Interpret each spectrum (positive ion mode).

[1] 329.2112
peak 329.2124 I=100 precursor
peak 283.2055 I=86 C20H27O+ loss of CH2O2
peak 311.2009 I=79 C21H27O2+ loss of H2O
peak 265.1952 I=66 C20H25+ loss of CH2O2 + H2O
peak 287.2016 I=28 C19H27O2+ loss of C2H2O
peak 237.1641 I=27 C18H21+ loss of C3H8O3
peak 241.1953 I=26 C18H25+ loss of C3H4O3
peak 145.1016 I=25 C11H13+
peak 209.1326 I=23 C16H17+
peak 95.0862 I=22 C7H11+
peak 159.1170 I=21 C12H15+
peak 283.1705 I=20
peak 85.0654 I=19
peak 211.1482 I=18 C16H19+
peak 171.1176 I=18 C13H15+
peak 173.1326 I=18 C13H17+
peak 267.2106 I=18
peak 147.1168 I=18 C11H15+
peak 119.0861 I=14 C9H11+
peak 117.0701 I=13 C9H9+
peak 131.0861 I=12 C10H11+
peak 135.1169 I=12 C10H15+
peak 197.1324 I=12 C15H17+
peak 93.0705 I=11 C7H9+
peak 143.0859 I=10 C11H11+
peak 107.0855 I=10 C8H11+
peak 105.0707 I=10 C8H9+
peak 199.1475 I=9
peak 81.0708 I=9 C6H9+
peak 157.1011 I=9 C12H13+
peak 223.1488 I=9 C17H19+
peak 133.1012 I=9 C10H13+
peak 284.2087 I=9
peak 253.1943 I=9
peak 239.1801 I=8
peak 185.1324 I=8 C14H17+
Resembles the [M+H-H2O]+ spectrum of a known compound (CC1(C(=O)O)CCCC2(C)C1CCC13CC(CCC21)C1(CO)OC31, m/z 317.2111); the precursor differs by +C. 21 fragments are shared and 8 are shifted. Ion formula C21H29O3+. The scaffold is a hypothesis. Retention time: 3.7 min.

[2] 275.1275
peak 161.0599 I=100 C10H9O2+
peak 206.1176 I=25
peak 232.1226 I=24
peak 133.0651 I=22 C9H9O+
peak 179.0706 I=17 C10H11O3+ loss of C6H8O
peak 223.1165 I=16
peak 95.0862 I=14 C7H11+
peak 229.1227 I=14 C15H17O2+ loss of CH2O2
peak 105.0705 I=12 C8H9+
peak 135.0805 I=10 C9H11O+
peak 257.1170 I=10 C16H17O3+ loss of H2O
peak 150.0921 I=10
peak 229.1942 I=9
peak 81.0705 I=9 C6H9+
peak 159.1171 I=9 C12H15+
peak 147.1177 I=9 C11H15+
peak 133.1017 I=8 C10H13+
peak 257.1889 I=7
peak 109.1014 I=7 C8H13+
peak 183.1171 I=7 C14H15+ loss of C2H4O4
peak 173.1327 I=7 C13H17+
peak 239.1058 I=7
peak 211.1116 I=7 C15H15O+ loss of CH2O2 + H2O
peak 145.1006 I=7 C11H13+
peak 187.1129 I=6 C13H15O+ loss of C3H4O3
peak 93.0707 I=5 C7H9+
peak 173.0961 I=5 C12H13O+
peak 83.0863 I=5 C6H11+
peak 239.1815 I=5
peak 82.8962 I=4
Ion formula C16H19O4+; adduct and structure open. (p = 0.96). Retention time: 3.8 min.

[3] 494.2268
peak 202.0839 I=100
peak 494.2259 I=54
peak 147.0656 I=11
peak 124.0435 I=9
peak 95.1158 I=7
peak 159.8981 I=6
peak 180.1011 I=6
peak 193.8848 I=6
No confident match or formula. Retention time: 3.8 min.

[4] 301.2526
peak 283.2426 I=100 C21H31+ loss of H2O
peak 283.2062 I=96
peak 301.2531 I=68 precursor
peak 81.0706 I=59 C6H9+
peak 135.1173 I=59 C10H15+
peak 121.1015 I=59 C9H13+
peak 161.1327 I=56 C12H17+
peak 187.0371 I=55
peak 95.0862 I=54 C7H11+
peak 173.1326 I=53 C13H17+
peak 147.1172 I=53 C11H15+
peak 109.1016 I=52 C8H13+
peak 133.1013 I=50 C10H13+
peak 107.0862 I=50 C8H11+
peak 159.1172 I=48 C12H15+
peak 171.1172 I=41 C13H15+
peak 199.1483 I=40 C15H19+
peak 145.1017 I=36 C11H13+
peak 93.0706 I=36 C7H9+
peak 119.0863 I=34 C9H11+
peak 255.2110 I=34 C19H27+ loss of C2H6O
peak 123.1169 I=32 C9H15+
peak 187.1487 I=31 C14H19+
peak 149.1323 I=30 C11H17+
peak 161.0964 I=28 C11H13O+
peak 227.1797 I=28 C17H23+ loss of C4H10O
peak 175.1484 I=27 C13H19+
peak 185.1323 I=26 C14H17+
peak 241.1948 I=26 C18H25+ loss of C3H8O
peak 105.0705 I=24 C8H9+
peak 249.0827 I=23
peak 157.1013 I=21 C12H13+
peak 245.1548 I=20
peak 217.1216 I=19
peak 163.1481 I=19 C12H19+
peak 241.1341 I=18
Ion formula C21H33O+; adduct and structure open. (p = 0.99). Retention time: 3.8 min.
Possible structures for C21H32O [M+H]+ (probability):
  32% Allylestrenol, C=CCC1(O)CCC2C3CCC4=CCCCC4C3CCC21C
  14% CCC1=CCC2C3CC=C4CC(O)CCC4(C)C3CCC12C
  3% CC=C1CCC2C3CC=C4CC(O)CCC4(C)C3CC(C)C12
  51% other

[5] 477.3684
peak 477.3697 I=100 precursor
peak 72.0815 I=28 C4H10N+
peak 460.3419 I=22 C28H46NO4+ loss of NH3
peak 126.0918 I=14 C7H12NO+
peak 95.0860 I=11 C7H11+
peak 335.2379 I=11
peak 307.2426 I=10
peak 109.1020 I=10 C8H13+
peak 81.0707 I=9 C6H9+
peak 253.1963 I=8 C19H25+
peak 159.1166 I=7 C12H15+
peak 119.0858 I=7 C9H11+
peak 325.2535 I=7
peak 93.0705 I=7 C7H9+
peak 145.1012 I=6 C11H13+
peak 197.1330 I=6 C15H17+
peak 251.1815 I=6
peak 105.0703 I=6 C8H9+
peak 107.0862 I=6 C8H11+
peak 459.3603 I=6 C28H47N2O3+ loss of H2O
peak 209.1328 I=5 C16H17+
peak 147.1164 I=5 C11H15+
peak 211.1480 I=5 C16H19+
peak 199.1474 I=5
peak 133.1012 I=5 C10H13+
peak 430.3046 I=4
peak 269.1898 I=4
peak 343.9212 I=4
peak 89.1082 I=4 C4H13N2+
peak 179.0240 I=4
Likely formula C28H48N2O4 ([M+H]+, ion C28H49N2O4+). Likely class: Steroids and steroid derivatives. (p = 0.82). Retention time: 3.8 min.
Possible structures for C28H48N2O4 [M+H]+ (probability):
  8% CC(C=CC(=O)NCCCCN)C1CCC2C3C(O)C(O)C4CC(O)CCC4(C)C3CCC12C (in silico)
  4% CC(=CCC(=O)NCCCCN)C1CCC2C3C(O)CC4CC(O)CCC4(C)C3CC(O)C12C (in silico)
  88% other

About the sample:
Organism or sample type: Rattus norvegicus
Instrument: Q Exactive
Time: time point 3
Treatment: control diet
Strain: Sprague Dawley
Material: feces
Sleep: ad libitum
Method: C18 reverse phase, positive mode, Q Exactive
Extract: methanol-water methanol-water (1:1)
Latitude and longitude as deposited: 42.06 N, 87.67 W
Project: ONR Primary - Stool and Plasma
Repository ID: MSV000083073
